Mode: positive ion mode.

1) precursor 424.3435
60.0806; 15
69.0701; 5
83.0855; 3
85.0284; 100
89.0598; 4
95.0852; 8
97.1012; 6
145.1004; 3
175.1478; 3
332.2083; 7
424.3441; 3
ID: The ion is C25H46NO4+. Likely class: Fatty Acyls.
Peak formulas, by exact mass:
424.3441 C25H46NO4+ precursor
97.1012 C7H13+
95.0852 C7H11+
85.0284 C4H5O2+
69.0701 C5H9+
60.0806 C3H10N+

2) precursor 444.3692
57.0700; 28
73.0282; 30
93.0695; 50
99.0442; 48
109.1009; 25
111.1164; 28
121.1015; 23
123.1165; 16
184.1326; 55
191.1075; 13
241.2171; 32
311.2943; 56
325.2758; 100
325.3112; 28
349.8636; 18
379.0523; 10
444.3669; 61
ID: Ion formula probably C25H50NO5+.
Peak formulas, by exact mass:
444.3669 C25H50NO5+ precursor
325.3112 C21H41O2+ (loss of C4H9NO3)
325.2758 C23H35N+•
311.2943 C20H39O2+ (loss of C5H11NO3)
241.2171 C15H29O2+
191.1075 C12H15O2+
184.1326 C10H18NO2+
123.1165 C9H15+
121.1015 C9H13+
111.1164 C8H15+
109.1009 C8H13+
99.0442 C5H7O2+
93.0695 C7H9+
73.0282 C3H5O2+
57.0700 C4H9+

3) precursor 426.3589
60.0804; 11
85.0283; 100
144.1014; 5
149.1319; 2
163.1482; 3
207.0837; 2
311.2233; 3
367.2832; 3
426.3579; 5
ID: The ion is C25H48NO4+. Likely class: Fatty Acyls.
Peak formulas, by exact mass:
426.3579 C25H48NO4+ precursor
144.1014 C7H14NO2+
85.0283 C4H5O2+
60.0804 C3H10N+

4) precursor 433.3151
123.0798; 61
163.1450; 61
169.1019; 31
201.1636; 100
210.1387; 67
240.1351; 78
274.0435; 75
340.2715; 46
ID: Unassigned.

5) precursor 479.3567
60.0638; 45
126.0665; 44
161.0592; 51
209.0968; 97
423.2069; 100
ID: No confident match or formula.

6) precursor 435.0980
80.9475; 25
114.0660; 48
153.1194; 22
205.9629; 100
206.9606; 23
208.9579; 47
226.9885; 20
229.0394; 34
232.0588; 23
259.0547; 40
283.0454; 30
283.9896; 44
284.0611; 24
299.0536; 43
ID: Unknown.

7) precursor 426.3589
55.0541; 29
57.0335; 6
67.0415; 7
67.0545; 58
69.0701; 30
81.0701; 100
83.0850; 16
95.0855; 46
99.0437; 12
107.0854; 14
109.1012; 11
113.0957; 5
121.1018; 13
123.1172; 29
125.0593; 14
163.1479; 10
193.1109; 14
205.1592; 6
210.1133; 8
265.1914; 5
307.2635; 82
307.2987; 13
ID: Ion formula probably C25H48NO4+.
Peak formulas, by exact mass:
307.2987 C21H39O+ (loss of C4H9NO3)
307.2635 C20H35O2+ (loss of C5H13NO2)
210.1133 C11H16NO3+
205.1592 C14H21O+
163.1479 C12H19+
125.0593 C7H9O2+
123.1172 C9H15+
121.1018 C9H13+
113.0957 C7H13O+
109.1012 C8H13+
107.0854 C8H11+
99.0437 C5H7O2+
95.0855 C7H11+
83.0850 C6H11+
81.0701 C6H9+
69.0701 C5H9+
67.0545 C5H7+
57.0335 C3H5O+
55.0541 C4H7+

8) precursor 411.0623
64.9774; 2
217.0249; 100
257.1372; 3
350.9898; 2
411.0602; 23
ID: Not annotated.

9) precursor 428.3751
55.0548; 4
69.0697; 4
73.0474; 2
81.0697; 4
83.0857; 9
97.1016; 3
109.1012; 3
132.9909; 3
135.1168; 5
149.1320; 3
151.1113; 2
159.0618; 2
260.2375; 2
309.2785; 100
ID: The ion is C25H50NO4+.
Candidates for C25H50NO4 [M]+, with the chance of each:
CCCCCCCCC=CCCCCCCCC(=O)OCC[N+](C)(CCO)CCO 21%
CCCCCCCCC=CCCCCCCCC(=O)OCC[N+](C)(C)CC(O)CO 4%
none of these 75%
Peak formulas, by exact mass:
309.2785 C20H37O2+ (loss of C5H13NO2)
135.1168 C10H15+
83.0857 C6H11+

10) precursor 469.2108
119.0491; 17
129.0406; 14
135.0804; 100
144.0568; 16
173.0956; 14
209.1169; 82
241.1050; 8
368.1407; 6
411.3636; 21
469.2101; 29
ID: No confident match or formula.

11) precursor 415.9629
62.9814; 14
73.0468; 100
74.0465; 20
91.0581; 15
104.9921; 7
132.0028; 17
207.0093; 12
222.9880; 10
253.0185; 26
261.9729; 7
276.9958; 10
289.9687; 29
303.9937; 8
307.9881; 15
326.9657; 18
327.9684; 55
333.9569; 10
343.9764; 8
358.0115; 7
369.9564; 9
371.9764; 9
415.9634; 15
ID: Unknown.

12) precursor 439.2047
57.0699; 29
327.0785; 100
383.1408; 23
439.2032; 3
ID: C26H32O4P+; most likely C26H31O4P as [M+H]+. No structure assigned.
Candidates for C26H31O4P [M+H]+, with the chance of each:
bis(4-tert-butylphenyl) phenyl phosphate, CC(C)(C)c1ccc(OP(=O)(Oc2ccccc2)Oc2ccc(C(C)(C)C)cc2)cc1 16%
bis(2-tert-butylphenyl) phenyl phosphate, CC(C)(C)c1ccccc1OP(=O)(Oc1ccccc1)Oc1ccccc1C(C)(C)C 15%
(2,4-ditert-butylphenyl) diphenyl phosphate, CC(C)(C)c1ccc(OP(=O)(Oc2ccccc2)Oc2ccccc2)c(C(C)(C)C)c1 5%
bis(3-tert-butylphenyl) phenyl phosphate, CC(C)(C)c1cccc(OP(=O)(Oc2ccccc2)Oc2cccc(C(C)(C)C)c2)c1 3%
none of these 61%
Peak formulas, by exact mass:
439.2032 C26H32O4P+ precursor
383.1408 C22H24O4P+ (loss of C4H8)
327.0785 C18H16O4P+ (loss of C8H16)
57.0699 C4H9+

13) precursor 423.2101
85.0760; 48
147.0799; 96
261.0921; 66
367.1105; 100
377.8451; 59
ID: Unknown.

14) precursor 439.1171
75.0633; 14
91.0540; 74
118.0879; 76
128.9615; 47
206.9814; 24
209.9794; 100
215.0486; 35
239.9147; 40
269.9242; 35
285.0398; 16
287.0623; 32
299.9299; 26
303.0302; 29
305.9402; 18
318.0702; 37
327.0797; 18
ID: No confident match or formula.

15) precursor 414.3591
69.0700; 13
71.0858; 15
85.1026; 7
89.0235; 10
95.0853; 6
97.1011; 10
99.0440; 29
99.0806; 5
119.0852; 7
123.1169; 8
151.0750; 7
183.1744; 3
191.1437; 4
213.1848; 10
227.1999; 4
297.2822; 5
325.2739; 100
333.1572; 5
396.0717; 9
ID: Ion formula probably C24H48NO4+.
Peak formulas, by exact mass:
325.2739 C20H37O3+ (loss of C4H11NO)
227.1999 C14H27O2+ (loss of C10H21NO2)
213.1848 C13H25O2+
151.0750 C9H11O2+
123.1169 C9H15+
119.0852 C9H11+
99.0806 C6H11O+
99.0440 C5H7O2+
97.1011 C7H13+
95.0853 C7H11+
89.0235 C3H5O3+
71.0858 C5H11+
69.0700 C5H9+

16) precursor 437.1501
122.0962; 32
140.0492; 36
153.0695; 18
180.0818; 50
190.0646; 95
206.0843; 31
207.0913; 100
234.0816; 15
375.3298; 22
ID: Best structure, with high confidence: Losartan carboxylic acid, CCCCc1nc(Cl)c(C(=O)O)n1Cc1ccc(-c2ccccc2-c2nn[nH]n2)cc1 (C22H21ClN6O2, [M+H]+).
Candidates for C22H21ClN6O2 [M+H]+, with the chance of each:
Losartan carboxylic acid, CCCCc1nc(Cl)c(C(=O)O)n1Cc1ccc(-c2ccccc2-c2nn[nH]n2)cc1 98%
none of these 2%
Peak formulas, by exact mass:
207.0913 C14H11N2+
206.0843 C14H10N2+•
190.0646 C14H8N+
153.0695 C12H9+
140.0492 C10H6N+
122.0962 C8H12N+

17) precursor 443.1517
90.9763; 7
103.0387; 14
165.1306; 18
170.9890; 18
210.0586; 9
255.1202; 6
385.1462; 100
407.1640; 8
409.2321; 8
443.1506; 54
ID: Unassigned.

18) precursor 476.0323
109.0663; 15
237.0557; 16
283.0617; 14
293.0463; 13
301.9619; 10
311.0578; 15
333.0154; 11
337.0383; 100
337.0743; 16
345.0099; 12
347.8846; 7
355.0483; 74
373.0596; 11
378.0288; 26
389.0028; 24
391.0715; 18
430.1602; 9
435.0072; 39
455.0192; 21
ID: Unknown.

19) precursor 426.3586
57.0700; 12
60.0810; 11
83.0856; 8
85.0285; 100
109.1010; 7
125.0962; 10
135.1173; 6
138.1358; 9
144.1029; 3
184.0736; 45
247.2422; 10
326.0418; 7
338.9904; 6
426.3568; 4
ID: Level 3: C25H47NO4 | [M+H]+ | CAR 18:1 or isomer. Belongs to acylcarnitine. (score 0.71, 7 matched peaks).
Peak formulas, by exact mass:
426.3568 C25H48NO4+ precursor
144.1029 C7H14NO2+
135.1173 C10H15+
109.1010 C8H13+
85.0285 C4H5O2+
83.0856 C6H11+
60.0810 C3H10N+
57.0700 C4H9+

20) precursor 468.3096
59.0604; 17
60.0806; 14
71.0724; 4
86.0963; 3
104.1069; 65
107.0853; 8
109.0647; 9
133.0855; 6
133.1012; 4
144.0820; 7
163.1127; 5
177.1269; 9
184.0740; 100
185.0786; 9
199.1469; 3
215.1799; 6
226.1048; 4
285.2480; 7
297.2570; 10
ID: lysophosphatidylcholine; LPC 14:0; C22H46NO7P; [M+H]+.
Peak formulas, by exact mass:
215.1799 C16H23+
184.0740 C5H15NO4P+
177.1269 C12H17O+
163.1127 C11H15O+
133.1012 C10H13+
133.0855 C6H13O3+
109.0647 C7H9O+
107.0853 C8H11+
104.1069 C5H14NO+
60.0806 C3H10N+

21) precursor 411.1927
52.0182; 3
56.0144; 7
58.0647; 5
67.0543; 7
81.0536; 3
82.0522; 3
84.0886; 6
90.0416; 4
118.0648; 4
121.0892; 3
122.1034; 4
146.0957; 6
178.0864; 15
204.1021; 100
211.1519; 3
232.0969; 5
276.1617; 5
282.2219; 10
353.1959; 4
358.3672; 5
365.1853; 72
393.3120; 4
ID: C23H27N2O5+; most likely C23H26N2O5 as [M+H]+. No structure assigned.
Candidates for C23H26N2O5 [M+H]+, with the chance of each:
O=C(O)CN1C(=O)C(NC(CCc2ccccc2)C(=O)O)CCCc2ccccc21 16%
COC(=O)CN1C(=O)C(NC(CCc2ccccc2)C(=O)O)CCc2ccccc21 (in silico) 13%
none of these 71%
Peak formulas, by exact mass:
365.1853 C22H25N2O3+ (loss of CH2O2)
232.0969 C13H14NO3+ (loss of C10H13NO2)
204.1021 C12H14NO2+
178.0864 C10H12NO2+
146.0957 C10H12N+
118.0648 C8H8N+
67.0543 C5H7+
58.0647 C3H8N+

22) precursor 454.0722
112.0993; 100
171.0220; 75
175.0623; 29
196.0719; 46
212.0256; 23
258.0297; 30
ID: No annotation.

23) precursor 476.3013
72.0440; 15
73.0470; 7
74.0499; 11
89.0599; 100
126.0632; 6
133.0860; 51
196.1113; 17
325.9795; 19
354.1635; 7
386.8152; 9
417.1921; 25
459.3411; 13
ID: The ion is C27H42NO6+.
Candidates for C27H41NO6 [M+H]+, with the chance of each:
Hydrocortamate, CCN(CC)CC(=O)OCC(=O)C1(O)CCC2C3CCC4=CC(=O)CCC4(C)C3C(O)CC21C 18%
CC1C=C2C=CC(C)C(CCC3CC(O)CC(=O)O3)C2C(OC(=O)C(C)(C)CC(=O)N(C)C)C1 4%
none of these 78%
Peak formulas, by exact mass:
196.1113 C14H14N+
72.0440 C3H6NO+

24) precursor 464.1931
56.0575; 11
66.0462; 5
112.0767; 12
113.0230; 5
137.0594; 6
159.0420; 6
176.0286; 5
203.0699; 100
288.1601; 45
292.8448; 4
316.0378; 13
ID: C23H30NO9+; most likely C23H29NO9 as [M+H]+. No structure assigned. Likely class: Organooxygen compounds.
Candidates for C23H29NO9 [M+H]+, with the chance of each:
COc1cc(C=CC=CC(=O)N2CCCCC2)ccc1OC1OC(C(=O)O)C(O)C(O)C1O (in silico) 21%
COc1ccc(C=CC=CC(=O)N2CCCCC2)cc1OC1OC(C(=O)O)C(O)C(O)C1O (in silico) 3%
none of these 76%
Peak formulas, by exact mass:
288.1601 C17H22NO3+ (loss of C6H8O6)
203.0699 C12H11O3+
137.0594 C8H9O2+
113.0230 C5H5O3+

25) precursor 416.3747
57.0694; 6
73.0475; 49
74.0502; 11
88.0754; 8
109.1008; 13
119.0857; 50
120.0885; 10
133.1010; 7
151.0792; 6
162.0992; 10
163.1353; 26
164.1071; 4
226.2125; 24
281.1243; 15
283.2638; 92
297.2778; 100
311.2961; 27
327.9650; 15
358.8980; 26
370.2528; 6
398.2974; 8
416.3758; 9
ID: The ion is C24H50NO4+.
Candidates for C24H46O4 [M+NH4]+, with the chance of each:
Dilauroyl peroxide, CCCCCCCCCCCC(=O)OOC(=O)CCCCCCCCCCC 28%
none of these 72%
Peak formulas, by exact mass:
416.3758 C24H50NO4+ precursor
297.2778 C19H37O2+ (loss of C5H13NO2)
283.2638 C18H35O2+ (loss of C6H15NO2)
164.1071 C10H14NO+
163.1353 C11H17N+•
133.1010 C10H13+
119.0857 C9H11+
109.1008 C8H13+
88.0754 C4H10NO+
57.0694 C4H9+
